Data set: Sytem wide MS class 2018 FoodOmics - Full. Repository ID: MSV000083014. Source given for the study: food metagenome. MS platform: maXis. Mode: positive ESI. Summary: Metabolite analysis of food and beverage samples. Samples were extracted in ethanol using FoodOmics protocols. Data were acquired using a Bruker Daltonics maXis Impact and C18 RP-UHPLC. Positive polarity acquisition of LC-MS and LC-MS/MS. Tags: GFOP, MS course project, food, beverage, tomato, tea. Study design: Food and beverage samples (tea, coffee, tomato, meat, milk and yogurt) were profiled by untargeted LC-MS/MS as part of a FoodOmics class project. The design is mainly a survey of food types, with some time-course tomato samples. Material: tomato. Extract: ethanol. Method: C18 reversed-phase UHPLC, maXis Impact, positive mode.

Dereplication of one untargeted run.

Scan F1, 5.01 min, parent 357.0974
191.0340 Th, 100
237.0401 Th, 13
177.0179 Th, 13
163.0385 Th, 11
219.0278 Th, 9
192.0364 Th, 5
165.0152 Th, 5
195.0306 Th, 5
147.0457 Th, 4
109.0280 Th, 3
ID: Ion C19H17O7+, likely [M+H]+ of C19H16O7; structure open.
Assigned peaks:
163.0385 C9H7O3+
177.0179 C9H5O4+
191.0340 C10H7O4+
237.0401 C11H9O6+

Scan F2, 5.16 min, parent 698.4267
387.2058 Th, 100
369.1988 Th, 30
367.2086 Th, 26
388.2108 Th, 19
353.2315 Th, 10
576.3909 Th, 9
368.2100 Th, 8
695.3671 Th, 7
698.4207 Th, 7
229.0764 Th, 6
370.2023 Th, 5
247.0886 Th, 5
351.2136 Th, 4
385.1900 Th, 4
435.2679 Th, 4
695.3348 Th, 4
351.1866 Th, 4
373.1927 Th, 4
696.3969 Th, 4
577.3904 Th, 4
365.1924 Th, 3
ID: No annotation.

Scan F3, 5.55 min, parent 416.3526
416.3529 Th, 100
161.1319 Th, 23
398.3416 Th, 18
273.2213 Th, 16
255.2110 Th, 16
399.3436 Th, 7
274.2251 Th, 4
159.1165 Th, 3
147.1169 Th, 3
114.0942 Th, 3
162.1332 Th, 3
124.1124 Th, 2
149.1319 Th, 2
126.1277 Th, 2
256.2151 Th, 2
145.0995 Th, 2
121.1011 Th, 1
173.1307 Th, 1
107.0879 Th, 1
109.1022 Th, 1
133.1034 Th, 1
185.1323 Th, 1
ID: Tomatidine, C27H45NO2, [M+H]+, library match (level 2). SMILES CC1CCC2(NC1)OC1CC3C4CCC5CC(O)CCC5(C)C4CCC3(C)C1C2C. Compound class: Steroids and steroid derivatives.
Assigned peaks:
124.1124 C8H14N+
126.1277 C8H16N+
147.1169 C11H15+
159.1165 C12H15+
161.1319 C12H17+
255.2110 C19H27+
273.2213 C19H29O+
398.3416 C27H44NO+ (H2O lost)
416.3529 C27H46NO2+ precursor

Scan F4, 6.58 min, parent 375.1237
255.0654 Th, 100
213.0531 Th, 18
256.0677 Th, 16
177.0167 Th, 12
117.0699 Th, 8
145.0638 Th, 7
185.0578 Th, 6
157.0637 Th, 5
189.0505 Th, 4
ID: No annotation.

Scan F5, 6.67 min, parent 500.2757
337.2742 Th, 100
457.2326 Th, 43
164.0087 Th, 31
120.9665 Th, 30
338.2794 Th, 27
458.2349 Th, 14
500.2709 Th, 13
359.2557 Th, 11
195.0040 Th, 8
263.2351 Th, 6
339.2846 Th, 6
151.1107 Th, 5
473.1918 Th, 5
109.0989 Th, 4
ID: Lipid LPE 18:2 (C23H44NO7P, [M+Na]+); chains and positions are not fixed.
Assigned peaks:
164.0087 C2H8NNaO4P+
263.2351 C16H32NaO+
337.2742 C21H37O3+
359.2557 C21H36NaO3+
457.2326 C21H39NaO7P+ (C2H5N lost)
500.2709 C23H44NNaO7P+ precursor
